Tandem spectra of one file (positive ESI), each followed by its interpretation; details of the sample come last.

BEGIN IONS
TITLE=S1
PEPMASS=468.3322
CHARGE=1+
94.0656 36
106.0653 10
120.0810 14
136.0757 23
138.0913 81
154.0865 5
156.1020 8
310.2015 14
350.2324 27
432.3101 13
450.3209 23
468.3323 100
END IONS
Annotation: Level 4: C26H45NO6 | [M+H]+. Eluted at 5.4 min.
Fragment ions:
m/z 468.3323 precursor
m/z 450.3209 C26H44NO5+ (loss of H2O)
m/z 432.3101 C26H42NO4+ (loss of 2 H2O)
m/z 350.2324 C20H32NO4+
m/z 310.2015 C17H28NO4+
m/z 156.1020 C8H14NO2+
m/z 154.0865 C8H12NO2+
m/z 138.0913 C8H12NO+
m/z 136.0757 C8H10NO+
m/z 120.0810 C8H10N+
m/z 106.0653 C7H8N+
m/z 94.0656 C6H8N+

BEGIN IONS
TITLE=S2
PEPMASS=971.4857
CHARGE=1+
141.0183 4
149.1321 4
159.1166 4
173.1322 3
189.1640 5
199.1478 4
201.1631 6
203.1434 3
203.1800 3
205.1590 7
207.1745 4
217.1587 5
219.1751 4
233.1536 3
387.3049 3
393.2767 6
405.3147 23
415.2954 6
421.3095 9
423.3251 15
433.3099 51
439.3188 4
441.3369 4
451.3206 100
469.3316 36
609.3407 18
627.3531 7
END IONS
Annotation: Ion C48H75O20+, likely [M+H]+ of C48H74O20; structure open. Eluted at 5.3 min.
Fragment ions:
m/z 627.3531 C36H51O9+
m/z 609.3407 C36H49O8+
m/z 469.3316 C30H45O4+
m/z 451.3206 C30H43O3+
m/z 439.3188 C29H43O3+
m/z 433.3099 C30H41O2+
m/z 423.3251 C29H43O2+
m/z 421.3095 C29H41O2+
m/z 405.3147 C29H41O+
m/z 219.1751 C15H23O+
m/z 217.1587 C15H21O+
m/z 207.1745 C14H23O+
m/z 205.1590 C14H21O+
m/z 201.1631 C15H21+
m/z 199.1478 C15H19+
m/z 189.1640 C14H21+

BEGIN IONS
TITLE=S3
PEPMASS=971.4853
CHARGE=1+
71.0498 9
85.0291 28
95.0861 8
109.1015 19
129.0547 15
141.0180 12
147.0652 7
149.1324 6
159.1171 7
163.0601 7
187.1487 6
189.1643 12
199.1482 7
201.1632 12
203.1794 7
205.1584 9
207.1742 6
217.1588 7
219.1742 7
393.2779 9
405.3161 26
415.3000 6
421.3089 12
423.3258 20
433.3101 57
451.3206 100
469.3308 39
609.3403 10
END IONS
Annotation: Ion C48H75O20+, likely [M+H]+ of C48H74O20; structure open. Eluted at 5.3 min.
Fragment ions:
m/z 609.3403 C36H49O8+
m/z 469.3308 C30H45O4+
m/z 451.3206 C30H43O3+
m/z 433.3101 C30H41O2+
m/z 423.3258 C29H43O2+
m/z 421.3089 C29H41O2+
m/z 415.3000 C30H39O+
m/z 405.3161 C29H41O+
m/z 393.2779 C27H37O2+
m/z 219.1742 C15H23O+
m/z 217.1588 C15H21O+
m/z 207.1742 C14H23O+
m/z 205.1584 C14H21O+
m/z 203.1794 C15H23+
m/z 201.1632 C15H21+
m/z 199.1482 C15H19+
m/z 189.1643 C14H21+
m/z 187.1487 C14H19+
m/z 163.0601 C6H11O5+
m/z 159.1171 C12H15+
m/z 147.0652 C6H11O4+
m/z 141.0180 C6H5O4+
m/z 129.0547 C6H9O3+
m/z 109.1015 C8H13+
m/z 95.0861 C7H11+
m/z 85.0291 C4H5O2+
m/z 71.0498 C4H7O+

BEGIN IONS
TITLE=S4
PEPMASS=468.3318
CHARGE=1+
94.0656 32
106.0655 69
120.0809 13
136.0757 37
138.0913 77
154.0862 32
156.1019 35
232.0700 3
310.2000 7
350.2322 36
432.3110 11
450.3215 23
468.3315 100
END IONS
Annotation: Ion C26H46NO6+; neutral C26H45NO6, RDBE 5; structure open. Eluted at 5.4 min.
Fragment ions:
m/z 468.3315 precursor
m/z 450.3215 C26H44NO5+ (loss of H2O)
m/z 432.3110 C26H42NO4+ (loss of 2 H2O)
m/z 350.2322 C20H32NO4+
m/z 310.2000 C17H28NO4+
m/z 156.1019 C8H14NO2+
m/z 154.0862 C8H12NO2+
m/z 138.0913 C8H12NO+
m/z 136.0757 C8H10NO+
m/z 120.0809 C8H10N+
m/z 106.0655 C7H8N+
m/z 94.0656 C6H8N+

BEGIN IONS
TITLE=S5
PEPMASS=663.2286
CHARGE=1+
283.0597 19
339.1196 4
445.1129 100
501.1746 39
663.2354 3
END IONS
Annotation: Ion C32H39O15+, likely [M+H]+ of C32H38O15; structure open. Eluted at 5.0 min.
Fragment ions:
m/z 663.2354 precursor
m/z 501.1746 C26H29O10+
m/z 445.1129 C22H21O10+
m/z 283.0597 C16H11O5+

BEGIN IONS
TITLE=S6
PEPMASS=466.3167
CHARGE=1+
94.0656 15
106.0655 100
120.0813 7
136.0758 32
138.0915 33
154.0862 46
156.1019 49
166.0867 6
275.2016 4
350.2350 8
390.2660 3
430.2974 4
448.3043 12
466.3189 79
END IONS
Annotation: Level 4: C26H44NO6+. Eluted at 5.2 min.
Fragment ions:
m/z 466.3189 precursor
m/z 448.3043 C26H42NO5+ (loss of H2O)
m/z 166.0867 C9H12NO2+
m/z 156.1019 C8H14NO2+
m/z 154.0862 C8H12NO2+
m/z 138.0915 C8H12NO+
m/z 136.0758 C8H10NO+
m/z 120.0813 C8H10N+
m/z 106.0655 C7H8N+
m/z 94.0656 C6H8N+

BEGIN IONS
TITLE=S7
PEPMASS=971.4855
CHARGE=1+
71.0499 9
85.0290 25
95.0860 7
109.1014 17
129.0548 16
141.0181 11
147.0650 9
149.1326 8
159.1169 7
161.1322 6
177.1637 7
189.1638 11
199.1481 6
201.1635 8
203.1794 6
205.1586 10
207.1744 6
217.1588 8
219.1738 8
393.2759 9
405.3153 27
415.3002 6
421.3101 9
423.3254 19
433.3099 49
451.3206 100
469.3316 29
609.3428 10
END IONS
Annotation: Ion C48H75O20+, likely [M+H]+ of C48H74O20; structure open. Eluted at 5.3 min.
Fragment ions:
m/z 609.3428 C36H49O8+
m/z 469.3316 C30H45O4+
m/z 451.3206 C30H43O3+
m/z 433.3099 C30H41O2+
m/z 423.3254 C29H43O2+
m/z 421.3101 C29H41O2+
m/z 415.3002 C30H39O+
m/z 405.3153 C29H41O+
m/z 219.1738 C15H23O+
m/z 217.1588 C15H21O+
m/z 207.1744 C14H23O+
m/z 205.1586 C14H21O+
m/z 203.1794 C15H23+
m/z 201.1635 C15H21+
m/z 199.1481 C15H19+
m/z 189.1638 C14H21+
m/z 177.1637 C13H21+
m/z 161.1322 C12H17+
m/z 159.1169 C12H15+
m/z 147.0650 C6H11O4+
m/z 141.0181 C6H5O4+
m/z 129.0548 C6H9O3+
m/z 109.1014 C8H13+
m/z 95.0860 C7H11+
m/z 85.0290 C4H5O2+
m/z 71.0499 C4H7O+

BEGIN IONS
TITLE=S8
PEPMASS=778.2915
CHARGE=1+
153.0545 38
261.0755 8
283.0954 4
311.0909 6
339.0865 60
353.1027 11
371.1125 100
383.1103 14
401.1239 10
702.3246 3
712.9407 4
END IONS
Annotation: Unassigned. Eluted at 4.9 min.

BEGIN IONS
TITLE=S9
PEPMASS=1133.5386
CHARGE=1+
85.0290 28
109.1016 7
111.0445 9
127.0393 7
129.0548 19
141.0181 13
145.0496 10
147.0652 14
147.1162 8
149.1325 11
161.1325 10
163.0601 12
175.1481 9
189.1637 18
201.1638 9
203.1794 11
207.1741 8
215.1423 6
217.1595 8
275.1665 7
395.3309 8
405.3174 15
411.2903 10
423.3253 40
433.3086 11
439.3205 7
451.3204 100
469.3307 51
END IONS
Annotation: Ion C54H85O25+, likely [M+H]+ of C54H84O25; structure open. Eluted at 5.0 min.
Fragment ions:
m/z 469.3307 C30H45O4+
m/z 451.3204 C30H43O3+
m/z 439.3205 C29H43O3+
m/z 433.3086 C30H41O2+
m/z 423.3253 C29H43O2+
m/z 411.2903 C27H39O3+
m/z 405.3174 C29H41O+
m/z 395.3309 C28H43O+
m/z 217.1595 C15H21O+
m/z 215.1423 C15H19O+
m/z 207.1741 C14H23O+
m/z 203.1794 C15H23+
m/z 201.1638 C15H21+
m/z 189.1637 C14H21+
m/z 175.1481 C13H19+
m/z 163.0601 C6H11O5+
m/z 161.1325 C12H17+
m/z 147.1162 C11H15+
m/z 147.0652 C6H11O4+
m/z 145.0496 C6H9O4+
m/z 141.0181 C6H5O4+
m/z 129.0548 C6H9O3+
m/z 127.0393 C6H7O3+
m/z 111.0445 C6H7O2+
m/z 109.1016 C8H13+
m/z 85.0290 C4H5O2+

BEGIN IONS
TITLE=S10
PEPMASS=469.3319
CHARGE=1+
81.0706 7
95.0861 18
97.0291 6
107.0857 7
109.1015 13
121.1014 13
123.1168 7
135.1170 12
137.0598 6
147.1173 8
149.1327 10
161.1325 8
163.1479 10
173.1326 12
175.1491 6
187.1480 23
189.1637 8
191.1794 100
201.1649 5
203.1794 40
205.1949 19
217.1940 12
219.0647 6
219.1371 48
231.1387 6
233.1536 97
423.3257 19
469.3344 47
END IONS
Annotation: The ion is C30H45O4+. Class: Prenol lipids. Eluted at 5.0 min.
Fragment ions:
m/z 469.3344 precursor
m/z 423.3257 C29H43O2+ (loss of CH2O2)
m/z 233.1536 C15H21O2+
m/z 231.1387 C15H19O2+
m/z 219.1371 C14H19O2+
m/z 219.0647 C12H11O4+
m/z 205.1949 C15H25+
m/z 203.1794 C15H23+
m/z 201.1649 C15H21+
m/z 191.1794 C14H23+
m/z 189.1637 C14H21+
m/z 187.1480 C14H19+
m/z 175.1491 C13H19+
m/z 173.1326 C13H17+
m/z 163.1479 C12H19+
m/z 161.1325 C12H17+
m/z 147.1173 C11H15+
m/z 137.0598 C8H9O2+
m/z 135.1170 C10H15+
m/z 123.1168 C9H15+
m/z 121.1014 C9H13+
m/z 109.1015 C8H13+
m/z 107.0857 C8H11+
m/z 97.0291 C5H5O2+
m/z 95.0861 C7H11+
m/z 81.0706 C6H9+

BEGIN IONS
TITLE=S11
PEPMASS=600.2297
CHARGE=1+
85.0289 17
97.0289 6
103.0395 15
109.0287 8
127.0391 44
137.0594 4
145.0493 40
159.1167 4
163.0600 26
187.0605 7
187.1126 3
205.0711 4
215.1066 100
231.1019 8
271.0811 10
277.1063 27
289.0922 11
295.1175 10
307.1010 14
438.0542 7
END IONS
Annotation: Ion C27H38NO14+, likely [M+NH4]+ of C27H34O14; structure open. Eluted at 4.9 min.
Fragment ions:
m/z 307.1010 C22H13NO+•
m/z 295.1175 C15H19O6+
m/z 289.0922 C12H17O8+
m/z 277.1063 C15H17O5+
m/z 271.0811 C12H15O7+
m/z 231.1019 C14H15O3+
m/z 215.1066 C14H15O2+
m/z 205.0711 C8H13O6+
m/z 187.0605 C8H11O5+
m/z 163.0600 C6H11O5+
m/z 159.1167 C12H15+
m/z 145.0493 C6H9O4+
m/z 127.0391 C6H7O3+
m/z 109.0287 C6H5O2+
m/z 103.0395 C4H7O3+
m/z 97.0289 C5H5O2+
m/z 85.0289 C4H5O2+

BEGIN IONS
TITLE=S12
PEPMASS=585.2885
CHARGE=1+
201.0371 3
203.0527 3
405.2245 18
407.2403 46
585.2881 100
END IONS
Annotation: Ion C27H46NaO12+, likely [M+Na]+ of C27H46O12; structure open. Eluted at 5.1 min.
Fragment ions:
m/z 585.2881 precursor
m/z 407.2403 C21H36NaO6+
m/z 405.2245 C21H34NaO6+
m/z 203.0527 C6H12NaO6+
m/z 201.0371 C6H10NaO6+

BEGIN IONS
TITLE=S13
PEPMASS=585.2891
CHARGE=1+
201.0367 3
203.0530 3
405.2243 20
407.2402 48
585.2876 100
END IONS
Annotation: Ion C27H46NaO12+, likely [M+Na]+ of C27H46O12; structure open. Class: Prenol lipids. Eluted at 5.1 min.
Fragment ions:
m/z 585.2876 precursor
m/z 407.2402 C21H36NaO6+
m/z 405.2243 C21H34NaO6+
m/z 203.0530 C6H12NaO6+
m/z 201.0367 C6H10NaO6+

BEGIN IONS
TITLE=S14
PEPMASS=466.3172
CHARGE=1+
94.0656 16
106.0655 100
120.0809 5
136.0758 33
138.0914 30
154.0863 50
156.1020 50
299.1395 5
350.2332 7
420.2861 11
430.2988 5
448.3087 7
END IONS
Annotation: The ion is best explained as C26H44NO6+. Eluted at 5.2 min.
Fragment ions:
m/z 420.2861 C25H40O5+•
m/z 350.2332 C20H32NO4+
m/z 156.1020 C8H14NO2+
m/z 154.0863 C8H12NO2+
m/z 138.0914 C8H12NO+
m/z 136.0758 C8H10NO+
m/z 120.0809 C8H10N+
m/z 106.0655 C7H8N+
m/z 94.0656 C6H8N+

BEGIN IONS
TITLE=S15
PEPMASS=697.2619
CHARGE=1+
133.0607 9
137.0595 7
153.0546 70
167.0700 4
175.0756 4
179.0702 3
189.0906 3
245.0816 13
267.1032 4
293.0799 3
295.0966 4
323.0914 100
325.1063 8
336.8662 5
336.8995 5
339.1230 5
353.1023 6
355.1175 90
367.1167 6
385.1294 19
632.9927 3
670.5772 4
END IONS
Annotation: Unassigned. Eluted at 5.2 min.

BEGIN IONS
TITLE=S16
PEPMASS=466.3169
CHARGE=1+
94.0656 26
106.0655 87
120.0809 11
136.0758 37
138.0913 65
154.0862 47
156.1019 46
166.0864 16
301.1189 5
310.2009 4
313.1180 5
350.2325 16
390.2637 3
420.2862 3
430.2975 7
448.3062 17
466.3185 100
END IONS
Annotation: Level 4: C26H44NO6+. Eluted at 5.2 min.
Fragment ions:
m/z 466.3185 precursor
m/z 448.3062 C26H42NO5+ (loss of H2O)
m/z 430.2975 C26H40NO4+ (loss of 2 H2O)
m/z 350.2325 C20H32NO4+
m/z 310.2009 C17H28NO4+
m/z 166.0864 C9H12NO2+
m/z 156.1019 C8H14NO2+
m/z 154.0862 C8H12NO2+
m/z 138.0913 C8H12NO+
m/z 136.0758 C8H10NO+
m/z 120.0809 C8H10N+
m/z 106.0655 C7H8N+
m/z 94.0656 C6H8N+

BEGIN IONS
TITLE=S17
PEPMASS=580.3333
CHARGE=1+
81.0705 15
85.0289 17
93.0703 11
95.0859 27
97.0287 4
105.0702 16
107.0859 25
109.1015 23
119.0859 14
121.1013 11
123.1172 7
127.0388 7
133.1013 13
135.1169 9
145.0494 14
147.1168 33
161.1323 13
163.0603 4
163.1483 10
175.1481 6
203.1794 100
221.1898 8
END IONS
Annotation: Ion C27H50NO12+, likely [M+NH4]+ of C27H46O12; structure open. Eluted at 5.1 min.
Fragment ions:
m/z 221.1898 C15H25O+
m/z 203.1794 C15H23+
m/z 175.1481 C13H19+
m/z 163.1483 C12H19+
m/z 163.0603 C6H11O5+
m/z 161.1323 C12H17+
m/z 147.1168 C11H15+
m/z 145.0494 C6H9O4+
m/z 135.1169 C10H15+
m/z 133.1013 C10H13+
m/z 127.0388 C6H7O3+
m/z 123.1172 C9H15+
m/z 121.1013 C9H13+
m/z 119.0859 C9H11+
m/z 109.1015 C8H13+
m/z 107.0859 C8H11+
m/z 105.0702 C8H9+
m/z 95.0859 C7H11+
m/z 93.0703 C7H9+
m/z 85.0289 C4H5O2+
m/z 81.0705 C6H9+

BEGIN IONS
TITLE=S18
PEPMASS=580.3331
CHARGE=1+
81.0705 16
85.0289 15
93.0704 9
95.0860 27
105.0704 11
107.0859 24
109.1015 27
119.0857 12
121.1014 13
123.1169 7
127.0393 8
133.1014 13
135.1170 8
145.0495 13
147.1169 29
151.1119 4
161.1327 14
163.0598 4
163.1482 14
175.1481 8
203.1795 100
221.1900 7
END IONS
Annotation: Ion C27H50NO12+, likely [M+NH4]+ of C27H46O12; structure open. Eluted at 5.1 min.
Fragment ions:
m/z 221.1900 C15H25O+
m/z 203.1795 C15H23+
m/z 175.1481 C13H19+
m/z 163.1482 C12H19+
m/z 163.0598 C6H11O5+
m/z 161.1327 C12H17+
m/z 147.1169 C11H15+
m/z 145.0495 C6H9O4+
m/z 135.1170 C10H15+
m/z 133.1014 C10H13+
m/z 127.0393 C6H7O3+
m/z 123.1169 C9H15+
m/z 121.1014 C9H13+
m/z 119.0857 C9H11+
m/z 109.1015 C8H13+
m/z 107.0859 C8H11+
m/z 105.0704 C8H9+
m/z 95.0860 C7H11+
m/z 93.0704 C7H9+
m/z 85.0289 C4H5O2+
m/z 81.0705 C6H9+

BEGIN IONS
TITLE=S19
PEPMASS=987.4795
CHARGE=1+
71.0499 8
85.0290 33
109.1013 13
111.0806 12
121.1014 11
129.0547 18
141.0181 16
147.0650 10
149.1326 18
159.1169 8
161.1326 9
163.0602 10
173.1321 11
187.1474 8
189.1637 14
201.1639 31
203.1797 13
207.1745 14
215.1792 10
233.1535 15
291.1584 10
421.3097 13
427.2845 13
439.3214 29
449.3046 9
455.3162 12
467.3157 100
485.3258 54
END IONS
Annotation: Ion C48H75O21+, likely [M+H]+ of C48H74O21; structure open. Eluted at 5.2 min.
Fragment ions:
m/z 485.3258 C30H45O5+
m/z 467.3157 C30H43O4+
m/z 455.3162 C29H43O4+
m/z 449.3046 C30H41O3+
m/z 439.3214 C29H43O3+
m/z 427.2845 C27H39O4+
m/z 421.3097 C29H41O2+
m/z 291.1584 C17H23O4+
m/z 233.1535 C15H21O2+
m/z 215.1792 C16H23+
m/z 207.1745 C14H23O+
m/z 203.1797 C15H23+
m/z 201.1639 C15H21+
m/z 189.1637 C14H21+
m/z 187.1474 C14H19+
m/z 173.1321 C13H17+
m/z 163.0602 C6H11O5+
m/z 161.1326 C12H17+
m/z 159.1169 C12H15+
m/z 147.0650 C6H11O4+
m/z 141.0181 C6H5O4+
m/z 129.0547 C6H9O3+
m/z 121.1014 C9H13+
m/z 111.0806 C7H11O+
m/z 109.1013 C8H13+
m/z 85.0290 C4H5O2+
m/z 71.0499 C4H7O+

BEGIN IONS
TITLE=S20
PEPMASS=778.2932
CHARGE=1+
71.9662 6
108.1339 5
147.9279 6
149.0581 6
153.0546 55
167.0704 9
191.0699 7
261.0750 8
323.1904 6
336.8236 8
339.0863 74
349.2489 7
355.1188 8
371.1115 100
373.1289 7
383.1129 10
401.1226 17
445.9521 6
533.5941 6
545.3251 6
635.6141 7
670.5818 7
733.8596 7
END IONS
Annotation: Unknown. Eluted at 5.0 min.

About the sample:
Source: Crotalaria sagittalis
Mass spectrometer: Orbitrap Fusion
Setting: botanical garden, adult live plants
Title: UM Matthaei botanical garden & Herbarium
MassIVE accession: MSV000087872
